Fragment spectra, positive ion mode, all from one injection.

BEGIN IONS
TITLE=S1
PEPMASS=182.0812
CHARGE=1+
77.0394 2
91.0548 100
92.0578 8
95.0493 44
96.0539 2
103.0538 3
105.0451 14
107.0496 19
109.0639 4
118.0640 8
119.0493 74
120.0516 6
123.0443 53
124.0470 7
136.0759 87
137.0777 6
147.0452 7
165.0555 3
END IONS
[M+H]+ of Tyrosine (C9H11NO3); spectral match. NC(Cc1ccc(O)cc1)C(=O)O. (Carboxylic acids and derivatives). tR 0.4 min.
Peak formulas, by exact mass: 165.0555: C9H9O3+ (loss of NH3); 136.0759: C8H10NO+ tyrosine immonium; 123.0443: C7H7O2+ (loss of C2H5NO); 119.0493: C8H7O+ (loss of CH5NO2); 109.0639: C7H9O+ (loss of C2H3NO2); 107.0496: C7H7O+ hydroxybenzyl; 103.0538: C8H7+ (loss of CH5NO3); 95.0493: C6H7O+ (loss of C3H5NO2); 91.0548: C7H7+ benzyl/tropylium; 77.0394: C6H5+ phenyl

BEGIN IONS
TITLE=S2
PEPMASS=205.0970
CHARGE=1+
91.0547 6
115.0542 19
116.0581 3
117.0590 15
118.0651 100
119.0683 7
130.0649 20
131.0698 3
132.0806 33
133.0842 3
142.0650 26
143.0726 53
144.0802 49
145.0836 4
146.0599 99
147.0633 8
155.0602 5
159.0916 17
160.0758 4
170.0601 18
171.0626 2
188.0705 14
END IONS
[M+H]+, C11H12N2O2, NC(Cc1c[nH]c2ccccc12)C(=O)O, Tryptophan [level 2]. Compound class: Indoles and derivatives. tR 0.9 min.
Peak formulas, by exact mass: 188.0705: C11H10NO2+ (loss of NH3); 170.0601: C11H8NO+ (loss of H2O + NH3); 159.0916: C10H11N2+ tryptophan immonium; 146.0599: C9H8NO+ (loss of C2H5NO); 144.0802: C10H10N+ (loss of CH3NO2); 143.0726: C10H9N+•; 142.0650: C10H8N+ (loss of CH5NO2); 132.0806: C9H10N+ (loss of C2H3NO2); 130.0649: C9H8N+ indolylmethyl (quinolinium); 118.0651: C8H8N+ (loss of C3H5NO2); 115.0542: C9H7+ (loss of C2H6N2O2); 91.0547: C7H7+

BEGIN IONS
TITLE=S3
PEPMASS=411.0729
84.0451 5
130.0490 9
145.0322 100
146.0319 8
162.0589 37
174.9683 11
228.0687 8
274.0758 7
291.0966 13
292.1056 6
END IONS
No confident match or formula. tR 1.3 min.

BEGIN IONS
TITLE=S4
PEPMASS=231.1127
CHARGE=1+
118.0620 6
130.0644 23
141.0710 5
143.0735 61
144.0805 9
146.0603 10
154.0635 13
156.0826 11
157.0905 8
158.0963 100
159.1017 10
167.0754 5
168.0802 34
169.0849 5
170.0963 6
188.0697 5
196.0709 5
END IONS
C13H14N2O2, seen as [M+H]+. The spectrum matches Tetrahydroharman-3-carboxylic acid, CC1NC(C(=O)O)Cc2c1[nH]c1ccccc21 (MSI level 2). (Harmala alkaloids). tR 1.9 min.
Peak formulas, by exact mass: 188.0697: C11H10NO2+ (loss of C2H5N); 170.0963: C12H12N+ (loss of CH3NO2); 168.0802: C12H10N+ (loss of CH5NO2); 158.0963: C11H12N+ (loss of C2H3NO2); 146.0603: C9H8NO+ (loss of C4H7NO); 144.0805: C10H10N+ (loss of C3H5NO2); 143.0735: C10H9N+•; 130.0644: C9H8N+ indolylmethyl (quinolinium)

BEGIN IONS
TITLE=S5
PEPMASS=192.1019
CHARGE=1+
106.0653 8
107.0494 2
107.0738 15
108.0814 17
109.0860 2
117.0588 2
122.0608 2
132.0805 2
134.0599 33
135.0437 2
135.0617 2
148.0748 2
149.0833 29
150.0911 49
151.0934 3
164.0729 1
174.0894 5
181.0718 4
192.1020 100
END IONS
Composition C11H14NO2+; not identified further. Likely class: Pyridines and derivatives. (p = 1.00). tR 2.8 min.
Peak formulas, by exact mass: 192.1020: precursor; 150.0911: C9H12NO+ (loss of C2H2O); 149.0833: C9H11NO+•; 135.0437: C8H7O2+ (loss of C3H7N); 134.0599: C8H8NO+ (loss of C3H6O); 132.0805: C9H10N+ (loss of C2H4O2); 108.0814: C7H10N+ (loss of C4H4O2); 107.0738: C7H9N+•; 106.0653: C7H8N+ (loss of C4H6O2)

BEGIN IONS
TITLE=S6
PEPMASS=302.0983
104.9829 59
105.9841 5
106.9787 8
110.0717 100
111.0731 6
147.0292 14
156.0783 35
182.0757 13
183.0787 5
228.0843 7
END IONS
No confident match or formula. tR 3.1 min.

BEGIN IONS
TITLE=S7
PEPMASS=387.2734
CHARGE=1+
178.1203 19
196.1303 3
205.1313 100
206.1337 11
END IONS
Composition C20H36N4NaO2+; not identified further. (p = 0.98). tR 4.1 min.
Peak formulas, by exact mass: 205.1313: C10H18N2NaO+; 178.1203: C9H17NNaO+

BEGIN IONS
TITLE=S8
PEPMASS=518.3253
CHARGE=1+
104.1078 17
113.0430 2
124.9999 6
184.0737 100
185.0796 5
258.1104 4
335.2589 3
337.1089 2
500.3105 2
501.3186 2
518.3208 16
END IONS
Fragments are those of a lysophosphatidylcholine. Mass fits LPC 18:3, C26H48NO7P, as [M+H]+. tR 6.5 min.
Peak formulas, by exact mass: 518.3208: precursor; 184.0737: C5H15NO4P+; 124.9999: C2H6O4P+; 104.1078: C5H14NO+

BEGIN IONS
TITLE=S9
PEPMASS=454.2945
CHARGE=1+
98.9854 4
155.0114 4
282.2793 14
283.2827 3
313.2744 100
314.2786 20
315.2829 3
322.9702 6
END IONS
Fragments are those of a lysophosphatidylethanolamine. Mass fits LPE 16:0, C21H44NO7P, as [M+H]+. tR 7.0 min.
Peak formulas, by exact mass: 313.2744: C19H37O3+; 282.2793: C18H36NO+; 155.0114: C3H8O5P+

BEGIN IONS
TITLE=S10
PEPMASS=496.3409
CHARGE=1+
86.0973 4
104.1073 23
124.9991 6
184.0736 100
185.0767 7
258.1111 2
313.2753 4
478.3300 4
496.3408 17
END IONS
LPC 16:0, C24H50NO7P, [M+H]+; lysophosphatidylcholine by its class-specific fragments. tR 7.0 min.
Peak formulas, by exact mass: 496.3408: precursor; 478.3300: C24H49NO6P+ (loss of H2O); 313.2753: C19H37O3+; 184.0736: C5H15NO4P+; 124.9991: C2H6O4P+; 104.1073: C5H14NO+; 86.0973: C5H12N+

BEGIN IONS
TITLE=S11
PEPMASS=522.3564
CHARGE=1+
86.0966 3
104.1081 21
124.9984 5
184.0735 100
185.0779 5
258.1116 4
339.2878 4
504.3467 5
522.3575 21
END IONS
lysophosphatidylcholine; LPC 18:1; C26H52NO7P; [M+H]+. tR 7.2 min.
Peak formulas, by exact mass: 522.3575: precursor; 504.3467: C26H51NO6P+ (loss of H2O); 184.0735: C5H15NO4P+

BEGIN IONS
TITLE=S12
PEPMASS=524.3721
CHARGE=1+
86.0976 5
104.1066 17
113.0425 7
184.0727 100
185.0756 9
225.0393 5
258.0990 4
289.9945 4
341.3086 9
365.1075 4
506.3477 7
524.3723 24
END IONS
lysophosphatidylcholine; LPC 18:0; C26H54NO7P; [M+H]+. tR 7.6 min.
Peak formulas, by exact mass: 524.3723: precursor; 184.0727: C5H15NO4P+; 104.1066: C5H14NO+

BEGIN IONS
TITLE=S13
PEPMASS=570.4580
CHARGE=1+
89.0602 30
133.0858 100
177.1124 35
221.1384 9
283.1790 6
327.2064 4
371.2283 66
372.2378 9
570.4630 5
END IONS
Ion C29H64NO9+, likely [M+NH4]+ of C29H60O9; structure open. (p = 0.93). tR 8.1 min.
Peak formulas, by exact mass: 570.4630: precursor; 371.2283: C16H35O9+; 221.1384: C10H21O5+; 177.1124: C8H17O4+; 133.0858: C6H13O3+; 89.0602: C4H9O2+
Candidates for C29H60O9 [M+NH4]+, with the chance of each: CCCCCCCCCCCC(C)OCCOCCOCCOCCOCCOCCOCCOCCO: 23%; CCCCCCCCCCCCCOCCOCCOCCOCCOCCOCCOCCOCCO: 6%; CCCCCCC(CCCCCC)OCCOCCOCCOCCOCCOCCOCCOCCO (in silico): 3%; other: 68%

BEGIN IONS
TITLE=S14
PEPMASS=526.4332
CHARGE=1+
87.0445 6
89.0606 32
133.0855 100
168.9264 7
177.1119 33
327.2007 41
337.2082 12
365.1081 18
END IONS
Ion C27H60NO8+, likely [M+NH4]+ of C27H56O8; structure open. Likely class: Organooxygen compounds. (p = 0.96). tR 8.1 min.
Peak formulas, by exact mass: 327.2007: C14H31O8+; 87.0445: C4H7O2+
Candidates for C27H56O8 [M+NH4]+, with the chance of each: CCCCCCCCCCCCCOCCOCCOCCOCCOCCOCCOCCO: 19%; CCCCCCCCCCCC(C)OCCOCCOCCOCCOCCOCCOCCO (in silico): 10%; other: 71%

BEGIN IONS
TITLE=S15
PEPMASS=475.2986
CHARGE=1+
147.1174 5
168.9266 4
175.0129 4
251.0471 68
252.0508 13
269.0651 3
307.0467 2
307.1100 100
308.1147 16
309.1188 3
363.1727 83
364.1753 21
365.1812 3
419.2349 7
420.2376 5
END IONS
Ion C28H44O4P+, likely [M+H]+ of C28H43O4P; structure open. Likely class: Organic phosphoric acids and derivatives. (p = 0.90). tR 8.4 min.
Peak formulas, by exact mass: 419.2349: C24H36O4P+ (loss of C4H8); 363.1727: C20H28O4P+; 307.1100: C16H20O4P+; 251.0471: C12H12O4P+; 147.1174: C11H15+
Candidates for C28H43O4P [M+H]+, with the chance of each: bis(2,4-ditert-butylphenyl) hydrogen phosphate, CC(C)(C)c1ccc(OP(=O)(O)Oc2ccc(C(C)(C)C)cc2C(C)(C)C)c(C(C)(C)C)c1: 30%; bis(2,6-ditert-butylphenyl) hydrogen phosphate, CC(C)(C)c1cccc(C(C)(C)C)c1OP(=O)(O)Oc1c(C(C)(C)C)cccc1C(C)(C)C: 7%; CC(C)(C)CC(C)(C)c1ccc(OP(=O)(O)Oc2ccc(C(C)(C)CC(C)(C)C)cc2)cc1: 4%; bis(3,5-ditert-butylphenyl) hydrogen phosphate, CC(C)(C)c1cc(OP(=O)(O)Oc2cc(C(C)(C)C)cc(C(C)(C)C)c2)cc(C(C)(C)C)c1: 3%; other: 56%

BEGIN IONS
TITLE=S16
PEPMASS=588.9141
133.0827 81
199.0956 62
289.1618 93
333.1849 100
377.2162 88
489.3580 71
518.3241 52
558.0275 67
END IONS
Unknown. tR 8.8 min.

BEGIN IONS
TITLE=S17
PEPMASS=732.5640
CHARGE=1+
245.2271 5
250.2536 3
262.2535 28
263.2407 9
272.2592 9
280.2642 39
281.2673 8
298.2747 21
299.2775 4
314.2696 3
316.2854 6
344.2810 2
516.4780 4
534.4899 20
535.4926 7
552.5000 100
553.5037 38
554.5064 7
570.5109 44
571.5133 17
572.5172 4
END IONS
Ion C40H78NO10+, likely [M+H]+ of C40H77NO10; structure open. Likely class: Sphingolipids. (p = 0.99). tR 9.6 min.
Peak formulas, by exact mass: 570.5109: C34H68NO5+; 552.5000: C34H66NO4+; 534.4899: C34H64NO3+; 316.2854: C18H38NO3+; 298.2747: C18H36NO2+; 280.2642: C18H34NO+; 272.2592: C16H34NO2+; 262.2535: C18H32N+; 245.2271: C18H29+

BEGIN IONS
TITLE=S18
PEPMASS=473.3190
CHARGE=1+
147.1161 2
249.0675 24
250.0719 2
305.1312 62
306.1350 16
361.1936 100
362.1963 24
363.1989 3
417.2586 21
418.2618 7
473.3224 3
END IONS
Ion C29H46O3P+, likely [M+H]+ of C29H45O3P; structure open. Likely class: Benzene and substituted derivatives. (p = 0.94). tR 9.8 min.
Peak formulas, by exact mass: 473.3224: precursor; 361.1936: C21H30O3P+; 305.1312: C17H22O3P+; 249.0675: C13H14O3P+
Candidates for C29H45O3P [M+H]+, with the chance of each: CC(C)(C)c1ccc(OP(C)(=O)Oc2ccc(C(C)(C)C)cc2C(C)(C)C)c(C(C)(C)C)c1: 25%; bis(2,4-ditert-butylphenyl) methyl phosphite, COP(Oc1ccc(C(C)(C)C)cc1C(C)(C)C)Oc1ccc(C(C)(C)C)cc1C(C)(C)C: 14%; Cc1cc(C(C)(C)C)c(OP(O)Oc2ccc(C(C)(C)C)cc2C(C)(C)C)c(C(C)(C)C)c1: 11%; other: 50%

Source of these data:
Source given for the study: food metagenome
Mass spectrometer: maXis
Sample: material: onion; method: dilution 1x
Dataset: GFOP - subsets - Qemistree
Keywords: food, global foodomics
